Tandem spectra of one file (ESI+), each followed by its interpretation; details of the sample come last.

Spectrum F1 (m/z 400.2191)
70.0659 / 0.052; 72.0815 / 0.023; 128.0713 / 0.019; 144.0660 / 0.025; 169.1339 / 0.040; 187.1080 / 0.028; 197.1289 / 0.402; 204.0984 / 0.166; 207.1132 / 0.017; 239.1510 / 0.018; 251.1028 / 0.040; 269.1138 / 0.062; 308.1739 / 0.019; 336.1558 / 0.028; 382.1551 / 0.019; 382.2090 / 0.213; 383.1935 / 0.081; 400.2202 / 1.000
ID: The ion is C17H30N5O6+. Confidence 0.96. Retention 317 s.
Assigned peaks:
  70.0659 C4H8N+
  72.0815 C4H10N+
  128.0713 C6H10NO2+
  144.0660 C6H10NO3+
  169.1339 C9H17N2O+
  187.1080 C8H15N2O3+
  197.1289 C10H17N2O2+
  204.0984 C7H14N3O4+
  207.1132 C11H15N2O2+
  269.1138 C12H17N2O5+
  308.1739 C14H22N5O3+ loss of C3H8O3
  336.1558 C16H22N3O5+ loss of CH8N2O
  382.2090 C17H28N5O5+ loss of H2O
  383.1935 C17H27N4O6+ loss of NH3
  400.2202 C17H30N5O6+ (precursor)

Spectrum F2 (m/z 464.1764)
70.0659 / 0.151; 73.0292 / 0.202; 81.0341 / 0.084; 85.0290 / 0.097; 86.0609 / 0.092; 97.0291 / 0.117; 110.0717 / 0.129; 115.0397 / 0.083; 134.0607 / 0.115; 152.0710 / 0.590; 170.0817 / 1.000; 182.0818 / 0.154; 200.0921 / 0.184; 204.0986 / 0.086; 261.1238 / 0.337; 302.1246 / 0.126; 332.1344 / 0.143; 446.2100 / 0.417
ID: Likely formula C19H29NO12 ([M+H]+, ion C19H30NO12+). Confidence 0.96. Retention 318 s.
Assigned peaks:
  70.0659 C4H8N+
  73.0292 C3H5O2+
  81.0341 C5H5O+
  85.0290 C4H5O2+
  86.0609 C4H8NO+
  97.0291 C5H5O2+
  115.0397 C5H7O3+
  134.0607 C8H8NO+
  152.0710 C8H10NO2+
  170.0817 C8H12NO3+
  182.0818 C9H12NO3+
  200.0921 C9H14NO4+
  302.1246 C13H20NO7+
  332.1344 C14H22NO8+

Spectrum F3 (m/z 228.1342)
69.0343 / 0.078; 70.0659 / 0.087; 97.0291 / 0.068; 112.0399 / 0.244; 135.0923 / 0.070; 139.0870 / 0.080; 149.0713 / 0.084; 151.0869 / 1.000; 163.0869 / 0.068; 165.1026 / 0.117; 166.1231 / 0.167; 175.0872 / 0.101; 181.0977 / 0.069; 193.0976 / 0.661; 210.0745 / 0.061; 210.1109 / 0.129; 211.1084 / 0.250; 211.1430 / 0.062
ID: Tentative composition C10H18N3O3+. Confidence 0.73. Retention 319 s.
Assigned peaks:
  69.0343 C4H5O+
  70.0659 C4H8N+
  97.0291 C5H5O2+
  112.0399 C5H6NO2+
  135.0923 C8H11N2+ loss of C2H7NO3
  139.0870 C7H11N2O+ loss of C3H7NO2
  149.0713 C8H9N2O+ loss of C2H9NO2
  151.0869 C8H11N2O+ loss of C2H7NO2
  163.0869 C9H11N2O+ loss of CH7NO2
  165.1026 C9H13N2O+ loss of CH5NO2
  175.0872 C10H11N2O+ loss of 2 H2O + NH3
  181.0977 C9H13N2O2+ loss of CH5NO
  193.0976 C10H13N2O2+ loss of H2O + NH3
  211.1084 C10H15N2O3+ loss of NH3

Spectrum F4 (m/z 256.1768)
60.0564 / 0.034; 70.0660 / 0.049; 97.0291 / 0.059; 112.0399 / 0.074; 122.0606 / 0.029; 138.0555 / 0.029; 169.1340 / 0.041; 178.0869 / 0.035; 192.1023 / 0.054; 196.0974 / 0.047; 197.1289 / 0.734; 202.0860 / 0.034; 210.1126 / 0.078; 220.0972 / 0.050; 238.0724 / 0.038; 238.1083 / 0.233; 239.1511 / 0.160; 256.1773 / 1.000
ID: Likely formula C11H21N5O2 ([M+H]+, ion C11H22N5O2+). Confidence 0.94. Retention 319 s.
Assigned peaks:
  70.0660 C4H8N+
  97.0291 C5H5O2+
  112.0399 C5H6NO2+
  169.1340 C9H17N2O+ loss of C2H5N3O
  197.1289 C10H17N2O2+ loss of CH5N3
  210.1126 C9H14N4O2+•
  239.1511 C11H19N4O2+ loss of NH3
  256.1773 C11H22N5O2+ (precursor)

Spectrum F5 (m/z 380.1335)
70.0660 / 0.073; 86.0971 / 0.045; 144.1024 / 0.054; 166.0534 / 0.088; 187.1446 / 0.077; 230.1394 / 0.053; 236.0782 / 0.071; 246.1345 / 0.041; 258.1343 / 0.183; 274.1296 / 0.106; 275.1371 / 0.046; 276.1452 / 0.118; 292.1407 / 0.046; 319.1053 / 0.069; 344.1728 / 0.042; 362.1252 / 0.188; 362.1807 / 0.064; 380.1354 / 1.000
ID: The ion is best explained as C18H22NO8+. Retention 321 s.
Assigned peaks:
  70.0660 C4H8N+
  86.0971 C5H12N+
  144.1024 C7H14NO2+
  236.0782 C8H14NO7+
  319.1053 C16H17NO6+•
  362.1252 C18H20NO7+ loss of H2O
  380.1354 C18H22NO8+ (precursor)

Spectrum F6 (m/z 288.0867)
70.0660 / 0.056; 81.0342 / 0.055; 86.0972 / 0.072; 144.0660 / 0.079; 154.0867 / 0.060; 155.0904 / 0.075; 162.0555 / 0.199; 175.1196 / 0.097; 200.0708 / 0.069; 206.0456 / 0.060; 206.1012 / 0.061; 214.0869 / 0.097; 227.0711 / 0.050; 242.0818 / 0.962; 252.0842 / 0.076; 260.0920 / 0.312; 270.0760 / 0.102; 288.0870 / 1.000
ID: The ion is C15H14NO5+. Confidence 1.00. Retention 321 s.
Assigned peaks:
  70.0660 C4H8N+
  81.0342 C5H5O+
  162.0555 C9H8NO2+
  200.0708 C12H10NO2+ loss of C3H4O3
  206.0456 C10H8NO4+ loss of C5H6O
  214.0869 C13H12NO2+ loss of C2H2O3
  227.0711 C14H11O3+ loss of CH3NO2
  242.0818 C14H12NO3+ loss of CH2O2
  260.0920 C14H14NO4+ loss of CO
  288.0870 C15H14NO5+ (precursor)

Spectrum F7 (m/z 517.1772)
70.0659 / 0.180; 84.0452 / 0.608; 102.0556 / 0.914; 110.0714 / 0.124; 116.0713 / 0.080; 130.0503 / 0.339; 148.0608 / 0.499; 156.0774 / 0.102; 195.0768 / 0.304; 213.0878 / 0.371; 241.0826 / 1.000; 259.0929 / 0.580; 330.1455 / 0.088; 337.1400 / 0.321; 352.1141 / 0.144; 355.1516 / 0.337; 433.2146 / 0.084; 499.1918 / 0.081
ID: The ion is C20H29N4O12+. Confidence 0.99. Retention 321 s.
Assigned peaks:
  70.0659 C4H8N+
  84.0452 C4H6NO+
  102.0556 C4H8NO2+
  110.0714 C5H8N3+
  116.0713 C5H10NO2+
  130.0503 C5H8NO3+
  148.0608 C5H10NO4+
  156.0774 C6H10N3O2+
  195.0768 C9H11N2O3+
  213.0878 C9H13N2O4+
  241.0826 C10H13N2O5+
  259.0929 C10H15N2O6+
  330.1455 C17H20N3O4+
  337.1400 C16H21N2O6+
  352.1141 C15H18N3O7+
  355.1516 C16H23N2O7+

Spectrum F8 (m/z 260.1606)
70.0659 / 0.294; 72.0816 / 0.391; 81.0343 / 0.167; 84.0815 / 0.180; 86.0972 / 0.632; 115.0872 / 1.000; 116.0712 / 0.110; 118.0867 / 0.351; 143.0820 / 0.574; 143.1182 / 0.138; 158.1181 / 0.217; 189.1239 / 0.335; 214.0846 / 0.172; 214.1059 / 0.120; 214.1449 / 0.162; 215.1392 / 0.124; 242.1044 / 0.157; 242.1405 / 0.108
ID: Likely formula C11H21N3O4 ([M+H]+, ion C11H22N3O4+). Confidence 0.94. Retention 322 s.
Ranked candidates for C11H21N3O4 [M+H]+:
  Ala-Ala-Val, CC(N)C(=O)NC(C)C(=O)NC(C(=O)O)C(C)C, p=0.30
  not listed, p=0.70
Assigned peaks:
  70.0659 C4H8N+
  72.0816 C4H10N+
  81.0343 C5H5O+
  84.0815 C5H10N+
  86.0972 C5H12N+
  115.0872 C5H11N2O+
  116.0712 C5H10NO2+
  118.0867 C5H12NO2+
  143.0820 C6H11N2O2+
  143.1182 C7H15N2O+
  158.1181 C8H16NO2+
  189.1239 C8H17N2O3+ loss of C3H5NO
  215.1392 C10H19N2O3+ loss of CH3NO

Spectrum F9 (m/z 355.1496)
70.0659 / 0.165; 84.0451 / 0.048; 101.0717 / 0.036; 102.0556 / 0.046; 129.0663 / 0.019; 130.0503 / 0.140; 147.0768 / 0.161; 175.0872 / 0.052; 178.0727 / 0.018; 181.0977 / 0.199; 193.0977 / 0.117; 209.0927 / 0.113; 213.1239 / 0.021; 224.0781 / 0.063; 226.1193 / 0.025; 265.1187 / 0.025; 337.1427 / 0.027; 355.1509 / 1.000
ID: Tentative composition C16H23N2O7+. Confidence 0.90. Retention 323 s.
Assigned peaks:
  70.0659 C4H8N+
  84.0451 C4H6NO+
  101.0717 C4H9N2O+
  102.0556 C4H8NO2+
  129.0663 C5H9N2O2+
  130.0503 C5H8NO3+
  147.0768 C5H11N2O3+
  175.0872 C10H11N2O+
  178.0727 C6H12NO5+
  181.0977 C9H13N2O2+
  193.0977 C10H13N2O2+
  209.0927 C10H13N2O3+
  213.1239 C10H17N2O3+
  224.0781 C7H14NO7+
  265.1187 C13H17N2O4+ loss of C3H6O3
  355.1509 C16H23N2O7+ (precursor)

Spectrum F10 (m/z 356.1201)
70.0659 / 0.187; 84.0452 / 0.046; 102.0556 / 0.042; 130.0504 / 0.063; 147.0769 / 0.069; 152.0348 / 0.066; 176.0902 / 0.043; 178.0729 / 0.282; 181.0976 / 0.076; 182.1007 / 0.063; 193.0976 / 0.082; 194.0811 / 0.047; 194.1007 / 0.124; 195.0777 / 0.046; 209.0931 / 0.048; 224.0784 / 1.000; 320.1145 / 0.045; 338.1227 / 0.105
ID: Likely formula C13H17N5O7 ([M+H]+, ion C13H18N5O7+). Confidence 0.95. Retention 323 s.
Assigned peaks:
  70.0659 C4H8N+
  84.0452 C4H6NO+
  102.0556 C4H8NO2+
  130.0504 C5H8NO3+
  147.0769 C5H11N2O3+
  152.0348 C7H6NO3+
  178.0729 C7H8N5O+
  181.0976 C9H13N2O2+
  193.0976 C10H13N2O2+
  194.0811 C10H12NO3+
  195.0777 C9H11N2O3+
  209.0931 C10H13N2O3+
  224.0784 C8H10N5O3+

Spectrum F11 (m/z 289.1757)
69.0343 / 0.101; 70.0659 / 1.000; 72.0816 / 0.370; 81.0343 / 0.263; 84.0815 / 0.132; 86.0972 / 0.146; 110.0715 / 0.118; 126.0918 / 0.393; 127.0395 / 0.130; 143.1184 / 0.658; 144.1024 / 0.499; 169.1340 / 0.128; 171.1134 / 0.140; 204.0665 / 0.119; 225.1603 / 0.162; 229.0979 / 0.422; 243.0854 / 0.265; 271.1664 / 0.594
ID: Likely formula C13H24N2O5 ([M+H]+, ion C13H25N2O5+). Confidence 0.80. Retention 324 s.
Assigned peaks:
  69.0343 C4H5O+
  70.0659 C4H8N+
  72.0816 C4H10N+
  81.0343 C5H5O+
  84.0815 C5H10N+
  86.0972 C5H12N+
  126.0918 C7H12NO+
  127.0395 C6H7O3+
  143.1184 C7H15N2O+
  144.1024 C7H14NO2+
  169.1340 C9H17N2O+
  171.1134 C8H15N2O2+
  225.1603 C12H21N2O2+ loss of CH2O2 + H2O
  271.1664 C13H23N2O4+ loss of H2O

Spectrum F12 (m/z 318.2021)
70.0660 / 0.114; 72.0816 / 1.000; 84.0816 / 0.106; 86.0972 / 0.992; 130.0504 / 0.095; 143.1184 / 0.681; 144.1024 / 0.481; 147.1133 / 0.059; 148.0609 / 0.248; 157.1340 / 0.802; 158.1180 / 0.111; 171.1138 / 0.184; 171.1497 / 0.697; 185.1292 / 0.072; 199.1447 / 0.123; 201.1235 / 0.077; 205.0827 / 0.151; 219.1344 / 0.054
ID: Likely formula C14H27N3O5 ([M+H]+, ion C14H28N3O5+). Confidence 0.95. Retention 324 s.
Assigned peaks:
  70.0660 C4H8N+
  72.0816 C4H10N+
  84.0816 C5H10N+
  86.0972 C5H12N+
  130.0504 C5H8NO3+
  143.1184 C7H15N2O+
  144.1024 C7H14NO2+
  147.1133 C6H15N2O2+
  148.0609 C5H10NO4+
  157.1340 C8H17N2O+
  158.1180 C8H16NO2+
  171.1138 C8H15N2O2+
  171.1497 C9H19N2O+
  185.1292 C9H17N2O2+
  199.1447 C10H19N2O2+
  201.1235 C9H17N2O3+
  205.0827 C7H13N2O5+
  219.1344 C9H19N2O4+ loss of C5H9NO

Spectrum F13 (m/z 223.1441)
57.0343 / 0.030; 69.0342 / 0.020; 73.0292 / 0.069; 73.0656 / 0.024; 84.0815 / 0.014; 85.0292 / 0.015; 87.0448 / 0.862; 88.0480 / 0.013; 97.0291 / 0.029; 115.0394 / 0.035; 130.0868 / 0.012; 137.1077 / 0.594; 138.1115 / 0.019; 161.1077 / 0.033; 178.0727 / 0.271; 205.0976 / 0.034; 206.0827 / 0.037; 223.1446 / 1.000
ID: The ion is C12H19N2O2+. Confidence 0.97. Retention 324 s.
Assigned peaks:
  73.0292 C3H5O2+
  87.0448 C4H7O2+
  137.1077 C8H13N2+ loss of C4H6O2
  223.1446 C12H19N2O2+ (precursor)

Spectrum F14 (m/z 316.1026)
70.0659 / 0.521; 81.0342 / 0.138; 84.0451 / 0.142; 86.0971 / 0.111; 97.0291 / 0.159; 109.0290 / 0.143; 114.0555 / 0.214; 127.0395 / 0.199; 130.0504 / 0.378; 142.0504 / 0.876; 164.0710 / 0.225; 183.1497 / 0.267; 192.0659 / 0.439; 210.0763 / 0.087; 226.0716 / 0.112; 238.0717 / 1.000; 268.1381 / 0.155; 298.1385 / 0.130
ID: The ion is C13H18NO8+. Confidence 0.98. Retention 325 s.
Assigned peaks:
  70.0659 C4H8N+
  81.0342 C5H5O+
  84.0451 C4H6NO+
  86.0971 C5H12N+
  97.0291 C5H5O2+
  109.0290 C6H5O2+
  114.0555 C5H8NO2+
  127.0395 C6H7O3+
  130.0504 C5H8NO3+
  142.0504 C6H8NO3+
  164.0710 C9H10NO2+
  192.0659 C10H10NO3+
  210.0763 C10H12NO4+
  226.0716 C10H12NO5+ loss of C3H6O3
  238.0717 C11H12NO5+ loss of C2H6O3

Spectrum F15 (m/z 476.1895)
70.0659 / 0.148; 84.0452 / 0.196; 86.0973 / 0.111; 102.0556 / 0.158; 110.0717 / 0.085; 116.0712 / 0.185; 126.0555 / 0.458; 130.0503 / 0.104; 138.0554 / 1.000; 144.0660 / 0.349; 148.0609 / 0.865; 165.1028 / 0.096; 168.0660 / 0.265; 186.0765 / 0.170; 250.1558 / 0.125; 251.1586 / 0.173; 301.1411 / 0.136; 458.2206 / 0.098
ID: C19H29N3O11, [M+H]+: (anNAM)-Ae or an isomer (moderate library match). CC(=O)NC1C2OCC(O2)C(O)C1OC(C)C(=O)NC(C)C(=O)NC(CCC(=O)O)C(=O)O. Retention 325 s.
Assigned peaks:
  102.0556 C4H8NO2+
  116.0712 C5H10NO2+
  126.0555 C6H8NO2+
  130.0503 C5H8NO3+
  138.0554 C7H8NO2+
  144.0660 C6H10NO3+
  148.0609 C5H10NO4+
  168.0660 C8H10NO3+
  186.0765 C8H12NO4+
  301.1411 C13H21N2O6+

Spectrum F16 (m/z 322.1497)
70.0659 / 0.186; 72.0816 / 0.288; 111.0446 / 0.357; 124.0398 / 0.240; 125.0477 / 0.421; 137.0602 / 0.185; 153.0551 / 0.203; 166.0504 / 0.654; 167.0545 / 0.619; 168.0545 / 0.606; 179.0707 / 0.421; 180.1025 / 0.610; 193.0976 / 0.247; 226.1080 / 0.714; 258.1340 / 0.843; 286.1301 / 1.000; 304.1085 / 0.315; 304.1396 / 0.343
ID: Likely formula C13H23NO8 ([M+H]+, ion C13H24NO8+). Confidence 0.98. Retention 325 s.
Assigned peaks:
  70.0659 C4H8N+
  72.0816 C4H10N+
  111.0446 C6H7O2+
  124.0398 C6H6NO2+
  125.0477 C6H7NO2+•
  137.0602 C8H9O2+
  153.0551 C8H9O3+
  166.0504 C8H8NO3+
  179.0707 C10H11O3+
  180.1025 C10H14NO2+
  226.1080 C11H16NO4+ loss of C2H8O4
  258.1340 C12H20NO5+ loss of CH2O2 + H2O
  286.1301 C13H20NO6+ loss of 2 H2O
  304.1396 C13H22NO7+ loss of H2O

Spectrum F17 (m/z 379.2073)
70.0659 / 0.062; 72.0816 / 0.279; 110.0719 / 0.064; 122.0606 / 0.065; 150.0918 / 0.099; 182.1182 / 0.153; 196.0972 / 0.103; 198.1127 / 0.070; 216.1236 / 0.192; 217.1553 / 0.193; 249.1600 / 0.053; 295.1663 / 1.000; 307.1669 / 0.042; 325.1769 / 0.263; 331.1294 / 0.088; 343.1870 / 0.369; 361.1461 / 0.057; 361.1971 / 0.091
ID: Likely formula C16H30N2O8 ([M+H]+, ion C16H31N2O8+). Confidence 0.90. Retention 325 s.
Assigned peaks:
  70.0659 C4H8N+
  72.0816 C4H10N+
  122.0606 C7H8NO+
  150.0918 C9H12NO+
  182.1182 C10H16NO2+
  196.0972 C10H14NO3+
  198.1127 C10H16NO3+
  216.1236 C10H18NO4+
  217.1553 C10H21N2O3+
  249.1600 C14H21N2O2+
  295.1663 C15H23N2O4+ loss of CH8O4
  307.1669 C16H23N2O4+ loss of H8O4
  325.1769 C16H25N2O5+ loss of 3 H2O
  343.1870 C16H27N2O6+ loss of 2 H2O

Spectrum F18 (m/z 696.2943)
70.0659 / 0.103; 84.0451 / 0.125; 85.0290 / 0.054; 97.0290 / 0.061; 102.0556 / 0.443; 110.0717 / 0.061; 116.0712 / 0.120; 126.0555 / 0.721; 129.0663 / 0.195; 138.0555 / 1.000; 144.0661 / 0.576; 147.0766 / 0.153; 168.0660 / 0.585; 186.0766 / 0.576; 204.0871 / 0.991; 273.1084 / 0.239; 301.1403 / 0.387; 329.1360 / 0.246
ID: The ion is C27H46N5O16+. Confidence 1.00. Retention 326 s.
Assigned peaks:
  70.0659 C4H8N+
  84.0451 C4H6NO+
  85.0290 C4H5O2+
  97.0290 C5H5O2+
  102.0556 C4H8NO2+
  110.0717 C5H8N3+
  116.0712 C5H10NO2+
  126.0555 C6H8NO2+
  129.0663 C5H9N2O2+
  138.0555 C7H8NO2+
  144.0661 C6H10NO3+
  147.0766 C5H11N2O3+
  168.0660 C8H10NO3+
  186.0766 C8H12NO4+
  204.0871 C8H14NO5+
  301.1403 C13H21N2O6+
  329.1360 C14H21N2O7+

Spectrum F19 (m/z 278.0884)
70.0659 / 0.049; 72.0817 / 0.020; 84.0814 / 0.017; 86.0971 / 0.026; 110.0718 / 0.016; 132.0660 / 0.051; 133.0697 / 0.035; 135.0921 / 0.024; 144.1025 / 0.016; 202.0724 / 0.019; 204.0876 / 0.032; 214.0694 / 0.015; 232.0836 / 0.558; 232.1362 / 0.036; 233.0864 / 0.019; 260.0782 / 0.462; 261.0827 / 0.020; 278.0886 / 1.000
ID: Formula C11H11N5O4 ([M+H]+), rings plus double bonds: 9. No structure assigned. Retention 327 s.
Assigned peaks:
  70.0659 C4H8N+
  135.0921 C8H11N2+
  232.0836 C10H10N5O2+ loss of CH2O2
  260.0782 C11H10N5O3+ loss of H2O
  278.0886 C11H12N5O4+ (precursor)

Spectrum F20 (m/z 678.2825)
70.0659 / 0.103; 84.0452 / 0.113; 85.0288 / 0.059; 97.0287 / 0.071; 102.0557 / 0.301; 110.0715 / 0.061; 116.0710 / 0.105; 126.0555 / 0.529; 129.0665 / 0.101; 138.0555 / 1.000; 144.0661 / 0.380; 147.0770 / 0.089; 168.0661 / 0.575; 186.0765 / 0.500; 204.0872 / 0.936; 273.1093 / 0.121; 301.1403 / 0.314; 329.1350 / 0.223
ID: The ion is C27H44N5O15+. Confidence 1.00. Retention 327 s.
Assigned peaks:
  70.0659 C4H8N+
  84.0452 C4H6NO+
  85.0288 C4H5O2+
  97.0287 C5H5O2+
  102.0557 C4H8NO2+
  110.0715 C5H8N3+
  116.0710 C5H10NO2+
  126.0555 C6H8NO2+
  129.0665 C5H9N2O2+
  138.0555 C7H8NO2+
  144.0661 C6H10NO3+
  147.0770 C5H11N2O3+
  168.0661 C8H10NO3+
  186.0765 C8H12NO4+
  204.0872 C8H14NO5+
  273.1093 C11H17N2O6+
  301.1403 C13H21N2O6+

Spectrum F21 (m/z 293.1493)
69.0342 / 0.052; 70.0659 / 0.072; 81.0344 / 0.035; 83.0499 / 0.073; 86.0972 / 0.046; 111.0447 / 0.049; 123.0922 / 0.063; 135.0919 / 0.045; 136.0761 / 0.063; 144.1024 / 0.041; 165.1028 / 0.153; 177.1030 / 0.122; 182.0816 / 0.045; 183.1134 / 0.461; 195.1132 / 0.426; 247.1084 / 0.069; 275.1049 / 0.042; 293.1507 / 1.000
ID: Tentative composition C15H21N2O4+. Confidence 0.72. Retention 327 s.
Assigned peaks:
  69.0342 C4H5O+
  70.0659 C4H8N+
  81.0344 C5H5O+
  83.0499 C5H7O+
  86.0972 C5H12N+
  111.0447 C6H7O2+
  123.0922 C7H11N2+
  135.0919 C8H11N2+
  136.0761 C8H10NO+
  144.1024 C7H14NO2+
  165.1028 C9H13N2O+
  177.1030 C10H13N2O+
  182.0816 C9H12NO3+
  183.1134 C9H15N2O2+
  195.1132 C10H15N2O2+ loss of C5H6O2
  247.1084 C13H15N2O3+ loss of C2H6O
  293.1507 C15H21N2O4+ (precursor)

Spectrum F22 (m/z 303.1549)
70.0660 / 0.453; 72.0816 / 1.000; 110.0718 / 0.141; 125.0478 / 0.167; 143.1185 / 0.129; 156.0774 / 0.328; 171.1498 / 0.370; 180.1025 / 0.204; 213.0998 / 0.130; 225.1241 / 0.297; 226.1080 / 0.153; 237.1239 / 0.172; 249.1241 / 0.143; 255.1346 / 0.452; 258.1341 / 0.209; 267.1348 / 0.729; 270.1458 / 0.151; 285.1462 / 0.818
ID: Tentative composition C13H23N2O6+. Confidence 0.84. Retention 328 s.
Assigned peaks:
  70.0660 C4H8N+
  72.0816 C4H10N+
  125.0478 C6H7NO2+•
  143.1185 C7H15N2O+
  171.1498 C9H19N2O+
  180.1025 C10H14NO2+
  213.0998 C10H15NO4+•
  225.1241 C11H17N2O3+ loss of C2H6O3
  226.1080 C11H16NO4+ loss of C2H7NO2
  237.1239 C12H17N2O3+ loss of CH6O3
  249.1241 C13H17N2O3+ loss of 3 H2O
  255.1346 C12H19N2O4+ loss of CH4O2
  258.1341 C12H20NO5+ loss of CH3NO
  267.1348 C13H19N2O4+ loss of 2 H2O
  285.1462 C13H21N2O5+ loss of H2O

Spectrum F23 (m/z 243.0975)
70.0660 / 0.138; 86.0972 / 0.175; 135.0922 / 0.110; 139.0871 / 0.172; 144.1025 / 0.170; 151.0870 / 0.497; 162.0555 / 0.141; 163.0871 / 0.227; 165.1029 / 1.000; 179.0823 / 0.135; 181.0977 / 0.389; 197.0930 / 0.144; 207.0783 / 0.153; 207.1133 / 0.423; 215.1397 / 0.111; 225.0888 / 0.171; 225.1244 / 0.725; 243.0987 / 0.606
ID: The ion is C10H15N2O5+. Confidence 0.99. Retention 328 s.
Assigned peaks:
  70.0660 C4H8N+
  86.0972 C5H12N+
  135.0922 C8H11N2+
  139.0871 C7H11N2O+
  144.1025 C7H14NO2+ loss of C3HNO3
  151.0870 C8H11N2O+ loss of C2H4O4
  162.0555 C9H8NO2+ loss of CH7NO3
  163.0871 C9H11N2O+ loss of CH4O4
  165.1029 C9H13N2O+ loss of CH2O4
  179.0823 C9H11N2O2+ loss of CH2O2 + H2O
  181.0977 C9H13N2O2+ loss of CH2O3
  197.0930 C9H13N2O3+ loss of CH2O2
  207.0783 C10H11N2O3+ loss of 2 H2O
  225.0888 C10H13N2O4+ loss of H2O
  243.0987 C10H15N2O5+ (precursor)

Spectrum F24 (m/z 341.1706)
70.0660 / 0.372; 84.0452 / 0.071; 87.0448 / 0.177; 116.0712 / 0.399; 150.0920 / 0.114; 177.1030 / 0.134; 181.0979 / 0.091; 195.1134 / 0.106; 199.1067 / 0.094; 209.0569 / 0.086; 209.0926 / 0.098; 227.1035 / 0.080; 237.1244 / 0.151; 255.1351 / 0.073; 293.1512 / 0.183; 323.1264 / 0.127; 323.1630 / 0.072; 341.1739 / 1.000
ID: Tentative composition C16H25N2O6+. Confidence 0.89. Retention 328 s.
Assigned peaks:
  70.0660 C4H8N+
  84.0452 C4H6NO+
  87.0448 C4H7O2+
  116.0712 C5H10NO2+
  150.0920 C9H12NO+
  177.1030 C10H13N2O+
  181.0979 C9H13N2O2+
  195.1134 C10H15N2O2+
  209.0569 C9H9N2O4+
  209.0926 C10H13N2O3+
  227.1035 C10H15N2O4+
  237.1244 C12H17N2O3+
  255.1351 C12H19N2O4+ loss of C4H6O2
  293.1512 C15H21N2O4+ loss of CH4O2
  341.1739 C16H25N2O6+ (precursor)

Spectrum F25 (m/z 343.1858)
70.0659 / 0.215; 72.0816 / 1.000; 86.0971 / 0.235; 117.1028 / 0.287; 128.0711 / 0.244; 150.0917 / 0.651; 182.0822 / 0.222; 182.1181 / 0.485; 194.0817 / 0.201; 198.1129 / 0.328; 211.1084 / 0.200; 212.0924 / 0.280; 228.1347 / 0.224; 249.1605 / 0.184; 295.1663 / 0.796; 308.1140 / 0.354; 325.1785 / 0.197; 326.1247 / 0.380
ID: Tentative composition C16H27N2O6+. Confidence 0.55. Retention 329 s.
Assigned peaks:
  70.0659 C4H8N+
  72.0816 C4H10N+
  86.0971 C5H12N+
  117.1028 C5H13N2O+
  128.0711 C6H10NO2+
  150.0917 C9H12NO+
  182.0822 C9H12NO3+
  182.1181 C10H16NO2+
  194.0817 C10H12NO3+
  198.1129 C10H16NO3+
  211.1084 C10H15N2O3+
  212.0924 C10H14NO4+
  249.1605 C14H21N2O2+ loss of C2H6O4
  295.1663 C15H23N2O4+ loss of CH4O2
  325.1785 C16H25N2O5+ loss of H2O

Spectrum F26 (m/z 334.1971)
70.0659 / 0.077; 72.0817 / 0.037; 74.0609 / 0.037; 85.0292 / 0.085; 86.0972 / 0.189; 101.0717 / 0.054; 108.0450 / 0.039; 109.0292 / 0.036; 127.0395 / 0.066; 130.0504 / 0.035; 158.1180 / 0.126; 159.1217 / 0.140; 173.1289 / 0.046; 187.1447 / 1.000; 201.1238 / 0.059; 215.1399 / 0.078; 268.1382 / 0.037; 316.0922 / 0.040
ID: Likely formula C14H27N3O6 ([M+H]+, ion C14H28N3O6+). Confidence 1.00. Retention 330 s.
Assigned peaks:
  70.0659 C4H8N+
  85.0292 C4H5O2+
  86.0972 C5H12N+
  101.0717 C4H9N2O+
  127.0395 C6H7O3+
  158.1180 C8H16NO2+
  173.1289 C8H17N2O2+
  187.1447 C9H19N2O2+
  201.1238 C9H17N2O3+
  215.1399 C10H19N2O3+

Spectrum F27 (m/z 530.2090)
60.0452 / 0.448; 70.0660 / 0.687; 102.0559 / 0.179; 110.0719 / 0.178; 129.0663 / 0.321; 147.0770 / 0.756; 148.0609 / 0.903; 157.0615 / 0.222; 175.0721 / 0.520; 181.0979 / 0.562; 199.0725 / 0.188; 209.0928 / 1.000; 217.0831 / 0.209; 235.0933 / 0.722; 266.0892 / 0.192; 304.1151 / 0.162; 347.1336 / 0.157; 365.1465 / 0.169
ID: Likely formula C21H31N5O11 ([M+H]+, ion C21H32N5O11+). Confidence 0.96. Retention 330 s.
Assigned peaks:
  60.0452 C2H6NO+
  70.0660 C4H8N+
  102.0559 C4H8NO2+
  110.0719 C5H8N3+
  129.0663 C5H9N2O2+
  147.0770 C5H11N2O3+
  148.0609 C5H10NO4+
  157.0615 C6H9N2O3+
  175.0721 C6H11N2O4+
  181.0979 C9H13N2O2+
  199.0725 C8H11N2O4+
  209.0928 C10H13N2O3+
  217.0831 C8H13N2O5+
  235.0933 C8H15N2O6+
  304.1151 C11H18N3O7+
  347.1336 C13H21N3O8+•

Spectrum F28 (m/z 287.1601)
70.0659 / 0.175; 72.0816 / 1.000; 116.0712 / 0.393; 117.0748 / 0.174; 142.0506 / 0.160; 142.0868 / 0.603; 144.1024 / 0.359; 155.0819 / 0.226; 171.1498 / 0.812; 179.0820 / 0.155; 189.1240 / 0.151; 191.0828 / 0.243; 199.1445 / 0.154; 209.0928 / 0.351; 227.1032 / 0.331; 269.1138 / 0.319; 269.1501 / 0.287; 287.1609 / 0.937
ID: Tentative composition C13H23N2O5+. Confidence 0.84. Retention 330 s.
Assigned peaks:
  70.0659 C4H8N+
  72.0816 C4H10N+
  116.0712 C5H10NO2+
  142.0506 C6H8NO3+
  142.0868 C7H12NO2+
  144.1024 C7H14NO2+
  155.0819 C7H11N2O2+
  171.1498 C9H19N2O+
  189.1240 C8H17N2O3+ loss of C5H6O2
  191.0828 C10H11N2O2+ loss of C3H12O3
  199.1445 C10H19N2O2+ loss of C3H4O3
  209.0928 C10H13N2O3+ loss of C3H10O2
  227.1032 C10H15N2O4+ loss of C3H8O
  269.1501 C13H21N2O4+ loss of H2O
  287.1609 C13H23N2O5+ (precursor)

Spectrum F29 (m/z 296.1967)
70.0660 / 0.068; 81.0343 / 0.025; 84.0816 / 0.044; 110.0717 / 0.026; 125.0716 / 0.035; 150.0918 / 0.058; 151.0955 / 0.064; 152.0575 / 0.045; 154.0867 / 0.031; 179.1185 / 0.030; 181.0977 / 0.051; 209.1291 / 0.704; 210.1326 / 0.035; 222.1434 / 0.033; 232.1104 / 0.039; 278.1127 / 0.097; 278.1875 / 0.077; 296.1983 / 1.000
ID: Formula only (level 4): C15H25N3O3, [M+H]+. Retention 331 s.
Assigned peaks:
  70.0660 C4H8N+
  84.0816 C5H10N+
  125.0716 C6H9N2O+
  150.0918 C9H12NO+
  154.0867 C8H12NO2+
  179.1185 C10H15N2O+
  181.0977 C9H13N2O2+
  209.1291 C11H17N2O2+ loss of C4H9NO
  278.1875 C15H24N3O2+ loss of H2O
  296.1983 C15H26N3O3+ (precursor)

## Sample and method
Source given for the study: cereal vinegar sediment (food)
MS platform: Q Exactive HF-X
Method: positive mode, HSS T3, Q Exactive HF-X
Material: cereal vinegar sediment
Extract: 80% methanol
Title: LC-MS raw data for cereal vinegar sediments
